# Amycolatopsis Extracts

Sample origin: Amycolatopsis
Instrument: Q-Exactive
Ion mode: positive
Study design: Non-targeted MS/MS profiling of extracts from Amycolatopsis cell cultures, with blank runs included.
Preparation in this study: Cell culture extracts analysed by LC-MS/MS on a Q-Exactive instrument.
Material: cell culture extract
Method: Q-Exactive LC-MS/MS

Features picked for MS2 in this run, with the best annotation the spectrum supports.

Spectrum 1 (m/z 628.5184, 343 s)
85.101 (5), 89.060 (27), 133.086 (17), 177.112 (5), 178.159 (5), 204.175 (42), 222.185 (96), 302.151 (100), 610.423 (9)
No annotation.

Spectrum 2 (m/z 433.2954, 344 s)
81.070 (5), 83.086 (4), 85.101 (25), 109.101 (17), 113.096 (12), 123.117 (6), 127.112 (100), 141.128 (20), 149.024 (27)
Tentative composition C26H41O5+. This ion alone may not settle the call.
Assigned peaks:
149.024 C8H5O3+
141.128 C9H17O+
127.112 C8H15O+
123.117 C9H15+
113.096 C7H13O+
109.101 C8H13+
85.101 C6H13+
83.086 C6H11+
81.070 C6H9+

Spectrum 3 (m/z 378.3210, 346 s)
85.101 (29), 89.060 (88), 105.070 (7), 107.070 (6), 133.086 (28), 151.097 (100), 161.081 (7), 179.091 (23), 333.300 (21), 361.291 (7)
Ion C20H44NO5+, likely [M+NH4]+ of C20H40O5; structure open.
Possible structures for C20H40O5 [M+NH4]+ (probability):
0.18 CCCCCCCCCCCCCOCCOCCOCCOC=O (in silico)
0.82 not listed
Assigned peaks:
333.300 C19H41O4+
179.091 C7H15O5+
161.081 C7H13O4+
151.097 C6H15O4+
107.070 C4H11O3+
105.070 C8H9+
85.101 C6H13+

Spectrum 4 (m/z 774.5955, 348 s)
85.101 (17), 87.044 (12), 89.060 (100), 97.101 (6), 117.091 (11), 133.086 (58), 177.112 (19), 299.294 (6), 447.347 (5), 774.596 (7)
Ion C39H84NO13+, likely [M+NH4]+ of C39H80O13; structure open. Likely class: Organooxygen compounds.
Possible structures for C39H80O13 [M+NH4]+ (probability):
0.49 CCCCCCCCCCCCCCCOCCOCCOCCOCCOCCOCCOCCOCCOCCOCCOCCOCCO
0.51 not listed
Assigned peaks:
774.596 precursor
299.294 C19H39O2+
177.112 C8H17O4+
133.086 C6H13O3+
117.091 C6H13O2+
97.101 C7H13+
89.060 C4H9O2+
87.044 C4H7O2+
85.101 C6H13+

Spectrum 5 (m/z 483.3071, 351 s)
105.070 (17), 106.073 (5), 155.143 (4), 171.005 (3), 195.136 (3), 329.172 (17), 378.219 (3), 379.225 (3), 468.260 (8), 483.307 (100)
Ion formula C28H44NaO5+; adduct and structure open. This ion alone may not settle the call.
Assigned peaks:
483.307 precursor
379.225 C23H32NaO3+
329.172 C18H26NaO4+
195.136 C10H20NaO2+
155.143 C10H19O+
105.070 C8H9+

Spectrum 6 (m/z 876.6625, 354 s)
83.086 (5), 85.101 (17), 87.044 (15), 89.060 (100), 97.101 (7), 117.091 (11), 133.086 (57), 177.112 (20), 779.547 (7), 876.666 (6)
Ion C44H94NO15+, likely [M+NH4]+ of C44H90O15; structure open. Likely class: Organooxygen compounds.
Possible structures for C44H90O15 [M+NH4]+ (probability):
0.43 CCCCCCCCCCCCCCCCOCCOCCOCCOCCOCCOCCOCCOCCOCCOCCOCCOCCOCCOCCO
0.57 not listed
Assigned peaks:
876.666 precursor
177.112 C8H17O4+
133.086 C6H13O3+
117.091 C6H13O2+
97.101 C7H13+
89.060 C4H9O2+
87.044 C4H7O2+
85.101 C6H13+
83.086 C6H11+

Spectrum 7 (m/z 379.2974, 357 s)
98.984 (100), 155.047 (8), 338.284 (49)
Ion C20H44O4P+, likely [M+H]+ of C20H43O4P; structure open. Likely class: Organic phosphoric acids and derivatives.
Possible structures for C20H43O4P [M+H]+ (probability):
0.05 butyl bis(2-ethylhexyl) phosphate, CCCCOP(=O)(OCC(CC)CCCC)OCC(CC)CCCC
0.04 butyl dioctyl phosphate, CCCCCCCCOP(=O)(OCCCC)OCCCCCCCC
0.03 butyl bis(6-methylheptyl) phosphate, CCCCOP(=O)(OCCCCCC(C)C)OCCCCCC(C)C
0.88 not listed
Assigned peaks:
155.047 C4H12O4P+
98.984 H4O4P+

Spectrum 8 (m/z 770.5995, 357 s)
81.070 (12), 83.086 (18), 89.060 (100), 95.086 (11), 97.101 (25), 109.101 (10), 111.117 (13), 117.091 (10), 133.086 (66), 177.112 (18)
Ion C40H84NO12+, likely [M+NH4]+ of C40H80O12; structure open.
Possible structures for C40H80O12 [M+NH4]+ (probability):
0.20 CCCCCCCCC=CCCCCCCCCOCCOCCOCCOCCOCCOCCOCCOCCOCCOCCOCCO (in silico)
0.80 not listed
Assigned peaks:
177.112 C8H17O4+
133.086 C6H13O3+
117.091 C6H13O2+
111.117 C8H15+
109.101 C8H13+
97.101 C7H13+
95.086 C7H11+
89.060 C4H9O2+
83.086 C6H11+
81.070 C6H9+

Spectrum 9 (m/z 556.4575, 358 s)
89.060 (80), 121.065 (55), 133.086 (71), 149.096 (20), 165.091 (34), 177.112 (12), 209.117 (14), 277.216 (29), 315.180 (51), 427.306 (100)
Ion C32H62NO6+, likely [M+NH4]+ of C32H58O6; structure open. Likely class: Benzene and substituted derivatives.
Possible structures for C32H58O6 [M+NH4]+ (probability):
0.13 CCCCCCCCOCCOCCOCCOCCOCCOc1ccc(C(C)(C)CC(C)(C)C)cc1 (in silico)
0.06 CCCCC(CC)COCCOCCOCCOCCOCCOc1ccc(C(C)(C)CC(C)(C)C)cc1 (in silico)
0.81 not listed
Assigned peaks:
427.306 C24H43O6+
315.180 C16H27O6+
277.216 C18H29O2+
209.117 C12H17O3+
165.091 C10H13O2+
149.096 C10H13O+
121.065 C8H9O+

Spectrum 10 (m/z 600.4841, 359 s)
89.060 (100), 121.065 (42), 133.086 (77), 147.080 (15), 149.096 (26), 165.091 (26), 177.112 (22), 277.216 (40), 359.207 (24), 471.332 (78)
Ion C34H66NO7+, likely [M+NH4]+ of C34H62O7; structure open. Likely class: Benzene and substituted derivatives.
Possible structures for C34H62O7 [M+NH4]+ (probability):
0.06 CC(C)(C)CC(C)(C)c1ccc(OCCOCCOCCOCCOCCOCCO)c(C(C)(C)CC(C)(C)C)c1 (in silico)
0.05 CCCCCCCCOCCOCCOCCOCCOCCOCCOc1ccc(C(C)(C)CC(C)(C)C)cc1 (in silico)
0.89 not listed
Assigned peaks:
471.332 C26H47O7+
359.207 C18H31O7+
277.216 C18H29O2+
165.091 C10H13O2+
149.096 C10H13O+
147.080 C10H11O+
121.065 C8H9O+

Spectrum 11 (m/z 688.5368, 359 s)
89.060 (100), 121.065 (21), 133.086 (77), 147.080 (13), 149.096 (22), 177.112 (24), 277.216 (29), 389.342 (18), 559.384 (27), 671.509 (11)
Ion formula C38H74NO9+; adduct and structure open.
Assigned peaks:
671.509 C38H71O9+
559.384 C30H55O9+
277.216 C18H29O2+
149.096 C10H13O+
147.080 C10H11O+
121.065 C8H9O+

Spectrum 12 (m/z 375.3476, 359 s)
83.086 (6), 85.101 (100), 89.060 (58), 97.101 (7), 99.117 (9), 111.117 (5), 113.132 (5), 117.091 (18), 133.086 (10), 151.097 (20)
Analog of Triethylene Glycol Monododecyl Ether (CCCCCCCCCCCCOCCOCCOCCO); mass difference +56.0626, +C4H8. Likely C22H46O4, observed as [M+H]+. The formula is firmer than the structure.
Assigned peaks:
151.097 C6H15O4+
113.132 C8H17+
99.117 C7H15+
97.101 C7H13+
85.101 C6H13+

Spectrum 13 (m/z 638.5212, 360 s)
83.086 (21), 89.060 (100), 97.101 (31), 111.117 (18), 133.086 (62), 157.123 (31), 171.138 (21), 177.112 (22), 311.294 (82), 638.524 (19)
Ion C34H72NO9+, likely [M+NH4]+ of C34H68O9; structure open. Likely class: Organooxygen compounds.
Possible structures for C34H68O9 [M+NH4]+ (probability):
0.53 CCCCCCCCC=CCCCCCCCCOCCOCCOCCOCCOCCOCCOCCOCCO
0.06 CCCCCCCCC=CCCCCCCCCC(O)COCCOCCOCCOCCOCCOCCOCCO
0.41 not listed
Assigned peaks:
638.524 precursor
311.294 C20H39O2+
171.138 C10H19O2+
157.123 C9H17O2+
111.117 C8H15+
97.101 C7H13+
83.086 C6H11+

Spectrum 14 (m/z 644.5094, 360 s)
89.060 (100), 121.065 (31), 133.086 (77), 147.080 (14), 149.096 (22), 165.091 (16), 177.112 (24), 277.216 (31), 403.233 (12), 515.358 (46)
Ion C36H70NO8+, likely [M+NH4]+ of C36H66O8; structure open. Likely class: Benzene and substituted derivatives.
Possible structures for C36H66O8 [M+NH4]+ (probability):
0.08 CC(C)(C)CC(C)(C)c1ccc(OCCOCCOCCOCCOCCOCCOCCO)c(C(C)(C)CC(C)(C)C)c1 (in silico)
0.04 CCCCCCCCOCCOCCOCCOCCOCCOCCOCCOc1ccc(CCCCCCCC)cc1
0.03 CCCCCCCCOCCOCCOCCOCCOCCOCCOCCOc1ccc(C(C)(C)CC(C)(C)C)cc1 (in silico)
0.85 not listed
Assigned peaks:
515.358 C28H51O8+
403.233 C20H35O8+
277.216 C18H29O2+
165.091 C10H13O2+
149.096 C10H13O+
147.080 C10H11O+
121.065 C8H9O+

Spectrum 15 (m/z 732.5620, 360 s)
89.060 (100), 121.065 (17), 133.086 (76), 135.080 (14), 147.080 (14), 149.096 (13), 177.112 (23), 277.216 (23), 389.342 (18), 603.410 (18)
Ion formula C40H78NO10+; adduct and structure open.
Assigned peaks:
603.410 C32H59O10+
389.342 C26H45O2+
277.216 C18H29O2+
149.096 C10H13O+
147.080 C10H11O+
135.080 C9H11O+
121.065 C8H9O+

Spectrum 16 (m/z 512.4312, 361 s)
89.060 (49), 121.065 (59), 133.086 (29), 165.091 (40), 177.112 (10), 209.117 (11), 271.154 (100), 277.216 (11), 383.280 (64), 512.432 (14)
Ion C30H58NO5+, likely [M+NH4]+ of C30H54O5; structure open.
Assigned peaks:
512.432 precursor
383.280 C22H39O5+
277.216 C18H29O2+
271.154 C14H23O5+
209.117 C12H17O3+
165.091 C10H13O2+
121.065 C8H9O+

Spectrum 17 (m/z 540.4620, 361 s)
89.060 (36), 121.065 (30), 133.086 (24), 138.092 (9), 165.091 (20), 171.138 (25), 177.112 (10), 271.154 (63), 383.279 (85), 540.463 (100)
Ion C32H62NO5+, likely [M+NH4]+ of C32H58O5; structure open.
Assigned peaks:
540.463 precursor
383.279 C22H39O5+
271.154 C14H23O5+
171.138 C10H19O2+
165.091 C10H13O2+
121.065 C8H9O+

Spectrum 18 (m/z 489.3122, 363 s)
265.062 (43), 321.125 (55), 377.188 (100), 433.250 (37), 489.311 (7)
Ion C29H46O4P+, likely [M+H]+ of C29H45O4P; structure open.
Possible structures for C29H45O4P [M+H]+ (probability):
0.30 bis(2,4-ditert-butylphenyl) methyl phosphate, COP(=O)(Oc1ccc(C(C)(C)C)cc1C(C)(C)C)Oc1ccc(C(C)(C)C)cc1C(C)(C)C
0.08 Cc1cc(C(C)(C)C)c(OP(=O)(O)Oc2ccc(C(C)(C)C)cc2C(C)(C)C)c(C(C)(C)C)c1 (in silico)
0.62 not listed
Assigned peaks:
489.311 precursor
433.250 C25H38O4P+
377.188 C21H30O4P+
321.125 C17H22O4P+
265.062 C13H14O4P+

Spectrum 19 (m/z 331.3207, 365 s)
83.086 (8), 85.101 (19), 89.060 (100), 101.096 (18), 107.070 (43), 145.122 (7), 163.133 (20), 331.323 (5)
Ion formula C20H43O3+; adduct and structure open. Likely class: Organooxygen compounds.
Assigned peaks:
331.323 precursor
163.133 C8H19O3+
145.122 C8H17O2+
107.070 C4H11O3+
101.096 C6H13O+
85.101 C6H13+
83.086 C6H11+

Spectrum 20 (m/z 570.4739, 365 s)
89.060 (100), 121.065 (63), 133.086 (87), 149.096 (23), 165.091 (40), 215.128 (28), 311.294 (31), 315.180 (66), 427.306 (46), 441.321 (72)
Ion C33H64NO6+, likely [M+NH4]+ of C33H60O6; structure open.
Assigned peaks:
441.321 C25H45O6+
427.306 C24H43O6+
315.180 C16H27O6+
311.294 C20H39O2+
215.128 C11H19O4+
165.091 C10H13O2+
149.096 C10H13O+
121.065 C8H9O+

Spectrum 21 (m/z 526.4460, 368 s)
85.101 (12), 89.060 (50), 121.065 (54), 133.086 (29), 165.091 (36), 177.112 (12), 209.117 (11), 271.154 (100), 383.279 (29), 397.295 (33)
Ion C31H60NO5+, likely [M+NH4]+ of C31H56O5; structure open.
Assigned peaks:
397.295 C23H41O5+
383.279 C22H39O5+
271.154 C14H23O5+
209.117 C12H17O3+
165.091 C10H13O2+
121.065 C8H9O+
85.101 C6H13+

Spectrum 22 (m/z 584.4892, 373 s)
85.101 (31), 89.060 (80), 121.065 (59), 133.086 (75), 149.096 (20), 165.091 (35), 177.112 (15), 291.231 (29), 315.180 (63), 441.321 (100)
Ion C34H66NO6+, likely [M+NH4]+ of C34H62O6; structure open.
Assigned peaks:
441.321 C25H45O6+
315.180 C16H27O6+
291.231 C19H31O2+
165.091 C10H13O2+
149.096 C10H13O+
121.065 C8H9O+
85.101 C6H13+

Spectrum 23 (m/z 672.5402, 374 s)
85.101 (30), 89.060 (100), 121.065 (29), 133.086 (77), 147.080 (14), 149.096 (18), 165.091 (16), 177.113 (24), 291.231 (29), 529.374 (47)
Ion formula C38H74NO8+; adduct and structure open.
Assigned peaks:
529.374 C29H53O8+
291.231 C19H31O2+
165.091 C10H13O2+
149.096 C10H13O+
147.080 C10H11O+
121.065 C8H9O+
85.101 C6H13+

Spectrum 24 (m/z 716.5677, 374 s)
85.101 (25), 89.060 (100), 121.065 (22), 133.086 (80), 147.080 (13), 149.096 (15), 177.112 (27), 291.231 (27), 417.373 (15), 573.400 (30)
Ion formula C40H78NO9+; adduct and structure open.
Assigned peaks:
573.400 C31H57O9+
291.231 C19H31O2+
149.096 C10H13O+
147.080 C10H11O+
121.065 C8H9O+
85.101 C6H13+

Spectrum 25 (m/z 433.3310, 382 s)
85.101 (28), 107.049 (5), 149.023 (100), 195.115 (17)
Ion C27H45O4+, likely [M+H]+ of C27H44O4; structure open.
Assigned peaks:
149.023 C8H5O3+
107.049 C7H7O+
85.101 C6H13+

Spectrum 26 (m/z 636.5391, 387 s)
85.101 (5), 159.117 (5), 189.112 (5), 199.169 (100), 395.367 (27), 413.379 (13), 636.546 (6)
Not annotated.

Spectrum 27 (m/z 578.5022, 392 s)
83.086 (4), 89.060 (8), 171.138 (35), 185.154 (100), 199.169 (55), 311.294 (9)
Ion C32H68NO7+, likely [M+NH4]+ of C32H64O7; structure open. Likely class: Fatty Acyls.
Possible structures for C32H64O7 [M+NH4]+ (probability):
0.24 CCCCCCCCCCCCCOCCOCCOCCOCCOCCOC(=O)CCCCCCCC
0.09 CCCCCCCCCCCCOCCOCCOCCOCCOCCOC(=O)CCCCCCCCC
0.67 not listed
Assigned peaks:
311.294 C20H39O2+
199.169 C12H23O2+
185.154 C11H21O2+
171.138 C10H19O2+
83.086 C6H11+

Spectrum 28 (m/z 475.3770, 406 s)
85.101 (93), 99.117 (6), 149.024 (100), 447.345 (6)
Ion formula C30H51O4+; adduct and structure open.
Assigned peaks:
447.345 C28H47O4+
149.024 C8H5O3+
99.117 C7H15+
85.101 C6H13+

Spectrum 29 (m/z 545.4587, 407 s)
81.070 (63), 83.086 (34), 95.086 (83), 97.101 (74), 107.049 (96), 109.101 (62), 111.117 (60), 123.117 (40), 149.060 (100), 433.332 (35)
Ion formula C35H61O4+; adduct and structure open.
Assigned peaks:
433.332 C27H45O4+
149.060 C9H9O2+
123.117 C9H15+
111.117 C8H15+
109.101 C8H13+
107.049 C7H7O+
97.101 C7H13+
95.086 C7H11+
83.086 C6H11+
81.070 C6H9+

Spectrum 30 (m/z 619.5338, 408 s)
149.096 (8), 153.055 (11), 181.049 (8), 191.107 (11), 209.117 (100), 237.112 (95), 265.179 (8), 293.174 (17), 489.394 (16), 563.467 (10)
Not annotated.

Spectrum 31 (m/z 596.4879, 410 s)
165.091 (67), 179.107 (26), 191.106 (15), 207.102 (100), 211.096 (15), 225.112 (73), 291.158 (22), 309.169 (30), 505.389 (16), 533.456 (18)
Ion C35H66NO6+, likely [M+NH4]+ of C35H62O6; structure open.
Assigned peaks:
533.456 C34H61O4+
309.169 C17H25O5+
291.158 C17H23O4+
225.112 C12H17O4+
211.096 C11H15O4+
207.102 C12H15O3+
191.106 C12H15O2+
179.107 C11H15O2+
165.091 C10H13O2+

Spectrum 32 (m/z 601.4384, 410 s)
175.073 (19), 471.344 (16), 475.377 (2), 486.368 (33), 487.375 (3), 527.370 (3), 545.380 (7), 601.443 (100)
Unknown.

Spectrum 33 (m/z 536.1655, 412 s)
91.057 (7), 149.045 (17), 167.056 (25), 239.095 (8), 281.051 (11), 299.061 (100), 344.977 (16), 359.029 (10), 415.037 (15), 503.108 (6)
Not annotated.

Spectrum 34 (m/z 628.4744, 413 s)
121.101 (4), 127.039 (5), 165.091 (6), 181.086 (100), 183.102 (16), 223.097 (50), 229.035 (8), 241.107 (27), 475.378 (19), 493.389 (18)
No confident match or formula.

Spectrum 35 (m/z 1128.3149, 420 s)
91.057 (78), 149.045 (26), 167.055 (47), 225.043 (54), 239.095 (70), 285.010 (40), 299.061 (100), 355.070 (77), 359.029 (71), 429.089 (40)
No confident match or formula.

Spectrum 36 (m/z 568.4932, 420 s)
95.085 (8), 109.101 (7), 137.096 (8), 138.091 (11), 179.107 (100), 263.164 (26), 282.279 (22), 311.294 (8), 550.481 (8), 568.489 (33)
Tentative composition C34H66NO5+.
Assigned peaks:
568.489 precursor
550.481 C34H64NO4+
311.294 C20H39O2+
282.279 C18H36NO+
263.164 C16H23O3+
179.107 C11H15O2+
138.091 C8H12NO+
137.096 C9H13O+
109.101 C8H13+
95.085 C7H11+

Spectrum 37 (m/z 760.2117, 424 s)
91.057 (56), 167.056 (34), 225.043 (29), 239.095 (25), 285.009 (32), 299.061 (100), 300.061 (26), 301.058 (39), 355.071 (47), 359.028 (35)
No confident match or formula.

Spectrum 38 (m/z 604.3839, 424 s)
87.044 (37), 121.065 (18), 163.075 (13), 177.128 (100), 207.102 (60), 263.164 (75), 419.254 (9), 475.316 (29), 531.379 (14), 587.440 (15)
Ion formula C34H54NO8+; adduct and structure open.
Assigned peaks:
263.164 C16H23O3+
207.102 C12H15O3+
177.128 C12H17O+
163.075 C10H11O2+
121.065 C8H9O+
87.044 C4H7O2+
